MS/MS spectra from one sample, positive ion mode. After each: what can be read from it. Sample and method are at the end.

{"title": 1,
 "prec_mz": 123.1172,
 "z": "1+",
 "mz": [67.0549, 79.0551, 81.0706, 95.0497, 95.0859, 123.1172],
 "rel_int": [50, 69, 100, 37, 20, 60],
 "annotation": ["C5H7+", "C6H7+", "C6H9+", "", "C7H11+", "C9H15+ precursor"]}
Annotation: Ion formula C9H15+; adduct and structure open. RT = 18.0 min

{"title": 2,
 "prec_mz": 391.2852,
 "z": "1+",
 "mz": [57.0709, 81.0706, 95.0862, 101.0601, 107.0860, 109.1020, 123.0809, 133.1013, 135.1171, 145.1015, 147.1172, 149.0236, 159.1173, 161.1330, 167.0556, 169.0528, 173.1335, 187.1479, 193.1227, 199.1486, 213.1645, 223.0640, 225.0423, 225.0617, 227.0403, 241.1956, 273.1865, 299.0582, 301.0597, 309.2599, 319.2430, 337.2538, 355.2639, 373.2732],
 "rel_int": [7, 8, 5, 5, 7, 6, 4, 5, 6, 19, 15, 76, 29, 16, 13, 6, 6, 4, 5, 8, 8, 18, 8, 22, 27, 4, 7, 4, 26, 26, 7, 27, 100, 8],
 "annotation": ["C4H9+", "C6H9+", "C7H11+", "C5H9O2+", "C8H11+", "C8H13+", "C8H11O+", "C10H13+", "C10H15+", "C11H13+", "C11H15+", "C8H5O3+", "C12H15+", "C12H17+", "", "", "C13H17+", "C14H19+", "C12H17O2+", "C15H19+", "C16H21+", "", "", "", "", "C18H25+", "C18H25O2+", "", "", "C23H33+", "C24H31+", "C24H33O+", "C24H35O2+", "C24H37O3+"]}
Annotation: Ion formula C24H39O4+; adduct and structure open. RT = 18.0 min

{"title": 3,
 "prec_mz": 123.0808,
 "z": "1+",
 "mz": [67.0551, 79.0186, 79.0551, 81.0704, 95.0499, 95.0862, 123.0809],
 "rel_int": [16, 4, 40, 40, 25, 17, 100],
 "annotation": ["C5H7+", "C5H3O+", "C6H7+", "C6H9+", "C6H7O+", "C7H11+", "C8H11O+ precursor"]}
Annotation: Likely formula C8H10O ([M+H]+, ion C8H11O+). RT = 18.1 min.
Ranked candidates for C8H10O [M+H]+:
- 4-Ethylphenol, CCc1ccc(O)cc1, p=4%
- 1-Phenylethanol, CC(O)c1ccccc1, p=4%
- 2-Ethylphenol, CCc1ccccc1O, p=4%
- 2-Methylbenzyl alcohol, Cc1ccccc1CO, p=3%
- not listed, p=85%

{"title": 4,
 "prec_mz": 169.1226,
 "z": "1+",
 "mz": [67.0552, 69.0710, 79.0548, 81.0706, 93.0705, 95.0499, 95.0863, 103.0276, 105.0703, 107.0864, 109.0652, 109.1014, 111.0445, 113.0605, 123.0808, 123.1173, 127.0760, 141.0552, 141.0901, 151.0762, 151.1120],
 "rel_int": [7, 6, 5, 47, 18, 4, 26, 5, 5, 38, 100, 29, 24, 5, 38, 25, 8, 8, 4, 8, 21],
 "annotation": ["C5H7+", "C5H9+", "C6H7+", "C6H9+", "C7H9+", "C6H7O+", "C7H11+", "", "C8H9+", "C8H11+", "C7H9O+", "C8H13+", "C6H7O2+", "C6H9O2+", "C8H11O+", "C9H15+", "C7H11O2+", "", "", "", "C10H15O+"]}
Annotation: Ion formula C10H17O2+; adduct and structure open. RT = 18.0 min

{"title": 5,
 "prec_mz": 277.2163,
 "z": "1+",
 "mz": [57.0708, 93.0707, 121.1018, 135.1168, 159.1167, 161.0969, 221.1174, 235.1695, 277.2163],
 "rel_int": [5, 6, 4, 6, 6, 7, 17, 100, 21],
 "annotation": ["C4H9+", "C7H9+", "C9H13+", "C10H15+", "C12H15+", "C11H13O+", "", "C15H23O2+", "C18H29O2+ precursor"]}
Annotation: Ion formula C18H29O2+; adduct and structure open. RT = 18.0 min

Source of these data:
Source given for the study: C57BL/6
MS platform: Q-Exactive
Study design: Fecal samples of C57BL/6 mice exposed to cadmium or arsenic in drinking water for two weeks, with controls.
Method: nanoLC Q-Exactive positive DDA
Title: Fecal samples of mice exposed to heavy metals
